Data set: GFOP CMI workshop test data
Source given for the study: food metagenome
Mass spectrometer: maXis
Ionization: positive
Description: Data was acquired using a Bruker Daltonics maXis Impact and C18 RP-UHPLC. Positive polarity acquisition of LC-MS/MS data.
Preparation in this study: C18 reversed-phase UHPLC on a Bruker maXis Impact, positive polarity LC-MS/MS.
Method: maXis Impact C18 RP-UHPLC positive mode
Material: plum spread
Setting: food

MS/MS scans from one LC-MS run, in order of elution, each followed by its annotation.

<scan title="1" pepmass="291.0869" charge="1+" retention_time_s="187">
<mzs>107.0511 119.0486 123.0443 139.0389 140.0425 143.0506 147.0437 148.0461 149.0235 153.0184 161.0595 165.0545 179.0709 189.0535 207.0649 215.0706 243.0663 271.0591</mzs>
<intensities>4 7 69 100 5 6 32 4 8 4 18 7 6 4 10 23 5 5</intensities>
<ion>"" "C8H7O+" "C7H7O2+" "C7H7O3+" "" "" "C9H7O2+" "" "" "" "C10H9O2+" "C9H9O3+" "C10H11O3+" "C11H9O3+" "C11H11O4+ (C4H4O2 lost)" "" "" ""</ion>
</scan>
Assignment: Putatively epicatechin (C15H14O6, [M+H]+): Oc1cc(O)c2c(c1)OC(c1ccc(O)c(O)c1)C(O)C2 The spectrum does not separate it from 3`,4,4`,5,7-Pentahydroxyflavan (Oc1cc(O)c2c(c1)OC(c1ccc(O)c(O)c1)CC2O).

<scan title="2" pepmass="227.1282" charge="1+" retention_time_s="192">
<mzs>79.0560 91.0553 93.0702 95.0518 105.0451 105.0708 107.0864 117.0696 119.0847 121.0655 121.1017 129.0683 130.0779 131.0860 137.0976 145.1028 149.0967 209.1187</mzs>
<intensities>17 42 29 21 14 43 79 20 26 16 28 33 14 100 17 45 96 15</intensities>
<ion>"" "C7H7+" "C7H9+" "" "" "C8H9+" "C8H11+" "C9H9+" "C9H11+" "C8H9O+" "C9H13+" "C10H9+ (C2H10O4 lost)" "" "C10H11+ (C2H8O4 lost)" "" "" "C10H13O+ (C2H6O3 lost)" ""</ion>
</scan>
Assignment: Neutral formula C12H18O4 ([M+H]+); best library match 12-hydroxyjasmonic acid, SMILES O=C(O)CC1CCC(=O)C1CC=CCCO. Compound class: Fatty Acyls.

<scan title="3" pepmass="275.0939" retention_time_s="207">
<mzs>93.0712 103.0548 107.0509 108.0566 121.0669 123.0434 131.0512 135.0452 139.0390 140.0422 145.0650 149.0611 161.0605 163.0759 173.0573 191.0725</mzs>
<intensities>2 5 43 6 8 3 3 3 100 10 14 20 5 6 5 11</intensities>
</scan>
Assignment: No confident match or formula.

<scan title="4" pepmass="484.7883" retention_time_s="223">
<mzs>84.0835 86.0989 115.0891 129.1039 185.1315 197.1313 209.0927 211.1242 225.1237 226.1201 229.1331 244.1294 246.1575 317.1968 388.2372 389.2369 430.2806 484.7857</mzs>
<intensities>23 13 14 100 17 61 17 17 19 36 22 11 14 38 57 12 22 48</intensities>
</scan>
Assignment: No confident match or formula.

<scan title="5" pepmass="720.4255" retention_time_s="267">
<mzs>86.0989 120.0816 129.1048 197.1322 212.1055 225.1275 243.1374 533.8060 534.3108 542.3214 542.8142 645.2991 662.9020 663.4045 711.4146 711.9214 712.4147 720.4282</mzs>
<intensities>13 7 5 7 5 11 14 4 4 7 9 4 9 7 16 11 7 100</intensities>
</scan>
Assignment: Not annotated.
